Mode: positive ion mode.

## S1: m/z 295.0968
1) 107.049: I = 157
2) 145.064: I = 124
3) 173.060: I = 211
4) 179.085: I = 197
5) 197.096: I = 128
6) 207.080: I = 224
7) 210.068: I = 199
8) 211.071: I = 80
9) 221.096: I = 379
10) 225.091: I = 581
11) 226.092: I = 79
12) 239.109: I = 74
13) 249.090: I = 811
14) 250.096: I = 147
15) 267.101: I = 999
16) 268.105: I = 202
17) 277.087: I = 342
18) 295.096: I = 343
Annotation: Ion formula C18H15O4+; adduct and structure open. Eluted at 223 s.
Annotated peaks: 295.096: precursor; 277.087: C18H13O3+ (H2O lost); 267.101: C17H15O3+ (CO lost); 249.090: C17H13O2+ (CH2O2 lost); 225.091: C15H13O2+ (C3H2O2 lost); 221.096: C16H13O+ (C2H2O3 lost); 207.080: C15H11O+ (C3H4O3 lost); 197.096: C14H13O+ (C4H2O3 lost); 179.085: C14H11+; 173.060: C11H9O2+; 145.064: C10H9O+; 107.049: C7H7O+

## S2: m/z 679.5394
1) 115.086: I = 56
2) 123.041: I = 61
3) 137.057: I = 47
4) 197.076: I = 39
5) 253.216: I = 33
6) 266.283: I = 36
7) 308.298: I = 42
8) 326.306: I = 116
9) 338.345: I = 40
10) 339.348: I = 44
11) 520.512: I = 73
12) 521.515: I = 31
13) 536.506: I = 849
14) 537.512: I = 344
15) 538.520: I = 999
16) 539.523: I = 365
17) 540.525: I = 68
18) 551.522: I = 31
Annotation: [M+H]+ of PE-Cer 34:0;O3, C36H75N2O7P. Eluted at 552 s.
Annotated peaks: 538.520: C34H68NO3+; 536.506: C34H66NO3+; 326.306: C20H40NO2+; 115.086: C5H11N2O+

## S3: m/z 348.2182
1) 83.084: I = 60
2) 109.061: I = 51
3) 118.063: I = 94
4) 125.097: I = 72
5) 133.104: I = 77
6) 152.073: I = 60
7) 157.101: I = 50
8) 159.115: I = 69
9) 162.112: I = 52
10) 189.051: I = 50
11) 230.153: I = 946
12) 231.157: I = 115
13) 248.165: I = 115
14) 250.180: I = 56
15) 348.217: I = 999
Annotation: Ion formula C20H30NO4+; adduct and structure open. Eluted at 229 s.
Annotated peaks: 348.217: precursor; 250.180: C15H24NO2+ (C5H6O2 lost); 248.165: C15H22NO2+; 230.153: C15H20NO+; 162.112: C7H16NO3+; 157.101: C12H13+; 125.097: C8H13O+; 83.084: C6H11+

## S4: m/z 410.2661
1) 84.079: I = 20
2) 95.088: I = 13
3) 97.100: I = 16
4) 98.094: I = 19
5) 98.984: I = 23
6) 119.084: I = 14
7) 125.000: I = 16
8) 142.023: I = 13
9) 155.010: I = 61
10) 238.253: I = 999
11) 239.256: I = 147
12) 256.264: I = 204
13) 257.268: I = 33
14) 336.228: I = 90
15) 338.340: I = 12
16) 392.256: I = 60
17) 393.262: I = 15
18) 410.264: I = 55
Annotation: [M+H]+ of LPE O-14:1, C19H40NO6P. Eluted at 355 s.
Annotated peaks: 410.264: precursor; 392.256: C19H39NO5P+ (H2O lost); 336.228: C16H35NO4P+ (C3H6O2 lost); 256.264: C16H34NO+; 238.253: C16H32N+; 155.010: C3H8O5P+

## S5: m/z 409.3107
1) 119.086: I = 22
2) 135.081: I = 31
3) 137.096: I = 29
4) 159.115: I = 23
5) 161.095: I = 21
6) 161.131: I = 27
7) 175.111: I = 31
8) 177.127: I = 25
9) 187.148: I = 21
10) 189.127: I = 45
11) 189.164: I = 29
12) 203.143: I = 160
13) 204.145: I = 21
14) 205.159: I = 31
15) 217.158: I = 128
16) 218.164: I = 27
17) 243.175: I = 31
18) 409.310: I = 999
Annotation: Ion C28H41O2+, likely [M+H]+ of C28H40O2; structure open. Eluted at 455 s.
Annotated peaks: 409.310: precursor; 243.175: C17H23O+; 217.158: C15H21O+; 205.159: C14H21O+; 203.143: C14H19O+; 189.164: C14H21+; 189.127: C13H17O+; 187.148: C14H19+; 177.127: C12H17O+; 175.111: C12H15O+; 161.131: C12H17+; 137.096: C9H13O+; 135.081: C9H11O+; 119.086: C9H11+
Candidates for C28H40O2 [M+H]+, with the chance of each: CC1CC(=O)CC2(C)C1CCC1(C)C2CC=C2C3=C(CCC(C)(C)C3=O)CCC21C 0.25; CC1(C)CC(=O)C2=C(C1)C1=CCC3C(C)(CCC4C(C)(C)C(=O)CCC43C)C1CC2 0.13; other 0.62

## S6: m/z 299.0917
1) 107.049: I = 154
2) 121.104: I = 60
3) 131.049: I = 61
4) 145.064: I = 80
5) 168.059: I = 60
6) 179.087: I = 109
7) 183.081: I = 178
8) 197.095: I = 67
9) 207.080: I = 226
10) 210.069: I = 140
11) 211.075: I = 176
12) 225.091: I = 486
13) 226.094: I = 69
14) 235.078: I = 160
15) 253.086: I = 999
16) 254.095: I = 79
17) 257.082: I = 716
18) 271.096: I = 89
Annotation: Ion formula C17H15O5+; adduct and structure open. Eluted at 210 s.
Annotated peaks: 271.096: C16H15O4+ (CO lost); 257.082: C15H13O4+ (C2H2O lost); 253.086: C16H13O3+ (CH2O2 lost); 225.091: C15H13O2+ (C2H2O3 lost); 211.075: C14H11O2+ (C3H4O3 lost); 207.080: C15H11O+ (C2H4O4 lost); 197.095: C14H13O+; 183.081: C13H11O+; 179.087: C14H11+; 145.064: C10H9O+; 131.049: C9H7O+; 107.049: C7H7O+

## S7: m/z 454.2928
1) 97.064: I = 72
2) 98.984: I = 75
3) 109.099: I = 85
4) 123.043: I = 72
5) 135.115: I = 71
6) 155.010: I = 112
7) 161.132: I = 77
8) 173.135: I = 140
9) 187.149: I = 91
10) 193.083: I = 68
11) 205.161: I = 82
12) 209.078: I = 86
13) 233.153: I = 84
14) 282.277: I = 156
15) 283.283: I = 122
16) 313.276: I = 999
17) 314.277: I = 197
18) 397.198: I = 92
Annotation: lysophosphatidylethanolamine; LPE 16:0; C21H44NO7P; [M+H]+. The spectrum gives chain length, not branching or attachment site. Eluted at 382 s.
Annotated peaks: 313.276: C19H37O3+; 282.277: C18H36NO+; 233.153: C15H21O2+; 187.149: C14H19+; 161.132: C12H17+; 155.010: C3H8O5P+; 98.984: H4O4P+; 97.064: C6H9O+

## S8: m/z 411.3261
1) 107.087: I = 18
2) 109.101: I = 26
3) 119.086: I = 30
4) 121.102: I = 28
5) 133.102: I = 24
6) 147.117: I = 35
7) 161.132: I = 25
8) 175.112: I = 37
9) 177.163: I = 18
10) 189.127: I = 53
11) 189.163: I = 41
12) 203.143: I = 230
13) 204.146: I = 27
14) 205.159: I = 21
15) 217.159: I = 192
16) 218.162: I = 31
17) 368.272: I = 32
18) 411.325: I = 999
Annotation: Ion formula C28H43O2+; adduct and structure open. Eluted at 442 s.
Annotated peaks: 411.325: precursor; 217.159: C15H21O+; 205.159: C14H21O+; 203.143: C14H19O+; 189.163: C14H21+; 189.127: C13H17O+; 177.163: C13H21+; 175.112: C12H15O+; 161.132: C12H17+; 147.117: C11H15+; 133.102: C10H13+; 121.102: C9H13+; 119.086: C9H11+; 109.101: C8H13+; 107.087: C8H11+

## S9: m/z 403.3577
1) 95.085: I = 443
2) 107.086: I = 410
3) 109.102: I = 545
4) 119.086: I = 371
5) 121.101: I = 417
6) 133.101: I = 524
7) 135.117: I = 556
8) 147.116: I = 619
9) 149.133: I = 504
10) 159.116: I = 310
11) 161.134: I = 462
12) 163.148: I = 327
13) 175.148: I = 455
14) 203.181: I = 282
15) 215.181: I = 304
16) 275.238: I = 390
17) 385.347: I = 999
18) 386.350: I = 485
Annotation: Ion formula C27H47O2+; adduct and structure open. Likely class: Steroids and steroid derivatives. Eluted at 429 s.
Annotated peaks: 385.347: C27H45O+ (H2O lost); 275.238: C19H31O+; 215.181: C16H23+; 203.181: C15H23+; 175.148: C13H19+; 163.148: C12H19+; 161.134: C12H17+; 159.116: C12H15+; 149.133: C11H17+; 147.116: C11H15+; 135.117: C10H15+; 133.101: C10H13+; 121.101: C9H13+; 119.086: C9H11+; 109.102: C8H13+; 107.086: C8H11+; 95.085: C7H11+
Candidates for C27H46O2 [M+H]+, with the chance of each: 26-hydroxycholesterol, CC(CO)CCCC(C)C1CCC2C3CC=C4CC(O)CCC4(C)C3CCC12C 0.20; cholest-5-ene-3beta,24-diol, CC(C)C(O)CCC(C)C1CCC2C3CC=C4CC(O)CCC4(C)C3CCC12C 0.09; 25-Hydroxycholesterol, CC(CCCC(C)(C)O)C1CCC2C3CC=C4CC(O)CCC4(C)C3CCC12C 0.04; other 0.67

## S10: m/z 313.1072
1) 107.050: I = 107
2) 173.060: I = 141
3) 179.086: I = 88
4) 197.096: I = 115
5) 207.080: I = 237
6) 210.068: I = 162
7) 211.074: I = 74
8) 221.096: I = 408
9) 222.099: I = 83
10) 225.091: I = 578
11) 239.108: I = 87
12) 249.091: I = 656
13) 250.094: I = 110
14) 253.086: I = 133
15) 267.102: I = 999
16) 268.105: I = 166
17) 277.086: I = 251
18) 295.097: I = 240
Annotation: Ion C18H17O5+, likely [M+H]+ of C18H16O5; structure open. Eluted at 221 s.
Annotated peaks: 295.097: C18H15O4+ (H2O lost); 277.086: C18H13O3+ (2 H2O lost); 267.102: C17H15O3+ (CH2O2 lost); 253.086: C16H13O3+ (C2H4O2 lost); 249.091: C17H13O2+ (CH2O2 + H2O lost); 239.108: C16H15O2+ (C2H2O3 lost); 225.091: C15H13O2+ (C3H4O3 lost); 221.096: C16H13O+ (C2H4O4 lost); 211.074: C14H11O2+; 207.080: C15H11O+; 197.096: C14H13O+; 179.086: C14H11+; 173.060: C11H9O2+; 107.050: C7H7O+

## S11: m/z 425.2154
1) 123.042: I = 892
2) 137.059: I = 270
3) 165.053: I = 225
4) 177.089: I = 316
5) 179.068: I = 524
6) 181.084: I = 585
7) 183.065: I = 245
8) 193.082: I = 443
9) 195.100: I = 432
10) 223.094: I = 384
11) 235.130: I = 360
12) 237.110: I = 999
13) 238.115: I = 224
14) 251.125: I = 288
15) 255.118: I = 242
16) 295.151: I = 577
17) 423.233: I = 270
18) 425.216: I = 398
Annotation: Ion C20H34NaO8+, likely [M+Na]+ of C20H34O8; structure open. Eluted at 710 s.
Annotated peaks: 425.216: precursor; 251.125: C12H20NaO4+; 177.089: C9H14NaO2+; 165.053: C7H10NaO3+

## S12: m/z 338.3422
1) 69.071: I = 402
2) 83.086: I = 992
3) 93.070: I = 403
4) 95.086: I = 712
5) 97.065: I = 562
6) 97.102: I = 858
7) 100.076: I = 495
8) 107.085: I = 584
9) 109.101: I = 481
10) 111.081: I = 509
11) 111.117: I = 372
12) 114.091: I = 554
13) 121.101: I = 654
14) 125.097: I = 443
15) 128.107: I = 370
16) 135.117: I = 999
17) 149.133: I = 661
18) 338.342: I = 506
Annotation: Ion formula C22H44NO+; adduct and structure open. Likely class: Fatty Acyls. Eluted at 543 s.
Annotated peaks: 338.342: precursor; 149.133: C11H17+; 135.117: C10H15+; 128.107: C7H14NO+; 125.097: C8H13O+; 121.101: C9H13+; 114.091: C6H12NO+; 111.117: C8H15+; 111.081: C7H11O+; 109.101: C8H13+; 107.085: C8H11+; 100.076: C5H10NO+; 97.102: C7H13+; 97.065: C6H9O+; 95.086: C7H11+; 93.070: C7H9+; 83.086: C6H11+; 69.071: C5H9+

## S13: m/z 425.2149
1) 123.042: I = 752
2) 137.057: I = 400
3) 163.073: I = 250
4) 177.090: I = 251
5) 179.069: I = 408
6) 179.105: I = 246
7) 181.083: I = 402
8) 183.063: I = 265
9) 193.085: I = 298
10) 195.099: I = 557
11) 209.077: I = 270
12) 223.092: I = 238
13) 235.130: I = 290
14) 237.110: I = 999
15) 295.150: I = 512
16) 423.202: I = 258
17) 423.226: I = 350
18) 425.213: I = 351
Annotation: Ion C20H34NaO8+, likely [M+Na]+ of C20H34O8; structure open. Eluted at 615 s.
Annotated peaks: 425.213: precursor; 179.105: C9H16NaO2+; 177.090: C9H14NaO2+; 163.073: C8H12NaO2+

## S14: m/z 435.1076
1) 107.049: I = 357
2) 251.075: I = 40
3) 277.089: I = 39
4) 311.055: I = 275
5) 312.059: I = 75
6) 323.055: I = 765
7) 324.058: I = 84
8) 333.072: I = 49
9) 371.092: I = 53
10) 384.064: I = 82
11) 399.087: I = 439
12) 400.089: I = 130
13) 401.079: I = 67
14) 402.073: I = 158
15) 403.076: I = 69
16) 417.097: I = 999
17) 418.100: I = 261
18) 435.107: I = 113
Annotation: Ion C24H19O8+, likely [M+H]+ of C24H18O8; structure open. Eluted at 242 s.
Annotated peaks: 435.107: precursor; 417.097: C24H17O7+ (H2O lost); 399.087: C24H15O6+ (2 H2O lost); 371.092: C23H15O5+ (CH2O2 + H2O lost); 323.055: C18H11O6+; 311.055: C17H11O6+; 107.049: C7H7O+

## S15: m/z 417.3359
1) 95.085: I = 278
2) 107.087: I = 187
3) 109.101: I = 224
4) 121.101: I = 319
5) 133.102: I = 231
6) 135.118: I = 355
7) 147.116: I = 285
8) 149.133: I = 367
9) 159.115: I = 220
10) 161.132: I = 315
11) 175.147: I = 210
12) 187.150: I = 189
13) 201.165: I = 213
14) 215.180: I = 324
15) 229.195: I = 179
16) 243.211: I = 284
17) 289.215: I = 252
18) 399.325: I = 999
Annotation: Ion formula C27H45O3+; adduct and structure open. Likely class: Steroids and steroid derivatives. Eluted at 411 s.
Annotated peaks: 399.325: C27H43O2+ (H2O lost); 289.215: C19H29O2+; 243.211: C18H27+; 229.195: C17H25+; 215.180: C16H23+; 201.165: C15H21+; 175.147: C13H19+; 161.132: C12H17+; 149.133: C11H17+; 147.116: C11H15+; 135.118: C10H15+; 133.102: C10H13+; 121.101: C9H13+; 109.101: C8H13+; 107.087: C8H11+; 95.085: C7H11+

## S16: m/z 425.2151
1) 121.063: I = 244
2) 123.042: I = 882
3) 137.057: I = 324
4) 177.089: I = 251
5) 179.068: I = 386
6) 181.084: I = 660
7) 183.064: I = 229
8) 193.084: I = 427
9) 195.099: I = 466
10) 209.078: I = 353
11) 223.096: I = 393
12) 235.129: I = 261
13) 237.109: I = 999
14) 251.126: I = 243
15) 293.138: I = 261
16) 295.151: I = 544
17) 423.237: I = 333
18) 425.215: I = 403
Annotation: Ion C20H34NaO8+, likely [M+Na]+ of C20H34O8; structure open. Eluted at 645 s.
Annotated peaks: 425.215: precursor; 293.138: C14H22NaO5+; 177.089: C9H14NaO2+

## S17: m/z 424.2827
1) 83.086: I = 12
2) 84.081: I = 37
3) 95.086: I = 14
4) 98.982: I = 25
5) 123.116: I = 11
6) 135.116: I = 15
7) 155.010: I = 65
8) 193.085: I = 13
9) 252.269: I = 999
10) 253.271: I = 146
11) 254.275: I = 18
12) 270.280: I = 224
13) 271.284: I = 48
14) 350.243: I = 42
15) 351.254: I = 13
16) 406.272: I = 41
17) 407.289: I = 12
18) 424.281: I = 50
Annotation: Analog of LPE O-16:1; mass difference -14.0157, -CH2. (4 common, 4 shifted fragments) Ion C20H43NO6P+, neutral C20H42NO6P. Likely change: one CH2 fewer (demethylated form or lower homolog). The scaffold is a hypothesis. Eluted at 373 s.
Annotated peaks: 424.281: precursor; 406.272: C20H41NO5P+ (H2O lost); 350.243: C17H37NO4P+ (C3H6O2 lost); 270.280: C17H36NO+; 252.269: C17H34N+; 155.010: C3H8O5P+; 95.086: C7H11+; 84.081: C5H10N+; 83.086: C6H11+

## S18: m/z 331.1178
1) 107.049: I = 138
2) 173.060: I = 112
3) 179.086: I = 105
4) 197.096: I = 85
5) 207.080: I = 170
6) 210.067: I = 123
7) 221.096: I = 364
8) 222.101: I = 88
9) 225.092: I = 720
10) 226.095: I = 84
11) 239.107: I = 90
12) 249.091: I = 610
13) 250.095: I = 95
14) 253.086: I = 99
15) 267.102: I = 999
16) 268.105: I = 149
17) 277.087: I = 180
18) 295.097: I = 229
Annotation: Ion C18H19O6+, likely [M+H]+ of C18H18O6; structure open. Eluted at 223 s.
Annotated peaks: 295.097: C18H15O4+ (2 H2O lost); 277.087: C18H13O3+ (3 H2O lost); 267.102: C17H15O3+ (CH2O2 + H2O lost); 253.086: C16H13O3+ (C2H6O3 lost); 249.091: C17H13O2+ (CH6O4 lost); 239.107: C16H15O2+ (C2H4O4 lost); 225.092: C15H13O2+; 221.096: C16H13O+; 207.080: C15H11O+; 197.096: C14H13O+; 179.086: C14H11+; 173.060: C11H9O2+; 107.049: C7H7O+

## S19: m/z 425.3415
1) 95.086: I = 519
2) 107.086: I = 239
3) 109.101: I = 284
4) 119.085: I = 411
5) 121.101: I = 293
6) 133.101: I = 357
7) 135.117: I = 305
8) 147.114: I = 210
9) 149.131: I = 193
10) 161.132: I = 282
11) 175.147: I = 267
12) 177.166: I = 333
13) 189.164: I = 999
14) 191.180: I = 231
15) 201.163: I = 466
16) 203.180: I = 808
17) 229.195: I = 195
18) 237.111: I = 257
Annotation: Ion formula C29H45O2+; adduct and structure open. Likely class: Prenol lipids. Eluted at 439 s.
Annotated peaks: 229.195: C17H25+; 203.180: C15H23+; 201.163: C15H21+; 191.180: C14H23+; 189.164: C14H21+; 175.147: C13H19+; 161.132: C12H17+; 149.131: C11H17+; 135.117: C10H15+; 133.101: C10H13+; 121.101: C9H13+; 119.085: C9H11+; 109.101: C8H13+; 107.086: C8H11+; 95.086: C7H11+

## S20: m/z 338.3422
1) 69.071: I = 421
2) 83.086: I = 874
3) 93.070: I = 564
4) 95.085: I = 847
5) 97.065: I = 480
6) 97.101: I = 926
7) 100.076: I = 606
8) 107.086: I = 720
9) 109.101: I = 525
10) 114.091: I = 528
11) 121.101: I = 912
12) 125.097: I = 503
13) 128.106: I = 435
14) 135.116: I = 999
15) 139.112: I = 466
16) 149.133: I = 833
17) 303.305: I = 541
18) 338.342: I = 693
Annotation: Ion formula C22H44NO+; adduct and structure open. Likely class: Fatty Acyls. Eluted at 542 s.
Annotated peaks: 338.342: precursor; 303.305: C22H39+ (H2O + NH3 lost); 149.133: C11H17+; 139.112: C9H15O+; 135.116: C10H15+; 128.106: C7H14NO+; 125.097: C8H13O+; 121.101: C9H13+; 114.091: C6H12NO+; 109.101: C8H13+; 107.086: C8H11+; 100.076: C5H10NO+; 97.101: C7H13+; 97.065: C6H9O+; 95.085: C7H11+; 93.070: C7H9+; 83.086: C6H11+; 69.071: C5H9+

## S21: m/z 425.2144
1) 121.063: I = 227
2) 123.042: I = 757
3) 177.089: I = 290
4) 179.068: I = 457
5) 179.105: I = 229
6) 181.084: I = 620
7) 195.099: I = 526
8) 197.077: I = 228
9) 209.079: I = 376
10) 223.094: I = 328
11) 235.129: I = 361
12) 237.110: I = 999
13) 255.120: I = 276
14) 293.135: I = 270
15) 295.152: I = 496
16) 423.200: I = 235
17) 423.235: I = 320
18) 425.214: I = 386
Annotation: Ion C20H34NaO8+, likely [M+Na]+ of C20H34O8; structure open. Eluted at 679 s.
Annotated peaks: 425.214: precursor; 293.135: C14H22NaO5+; 179.105: C9H16NaO2+; 177.089: C9H14NaO2+

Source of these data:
Organism: Ceratotherium simum simum
Instrument: maXis
Preparation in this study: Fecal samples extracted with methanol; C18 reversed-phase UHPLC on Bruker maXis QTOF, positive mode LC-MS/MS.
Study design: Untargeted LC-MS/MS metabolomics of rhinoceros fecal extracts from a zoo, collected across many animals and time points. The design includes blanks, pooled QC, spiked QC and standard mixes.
Extract: methanol
Material: feces
Method: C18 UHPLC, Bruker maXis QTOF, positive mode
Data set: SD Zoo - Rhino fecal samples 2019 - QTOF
Tags: rhino, transition, fecal metabolome
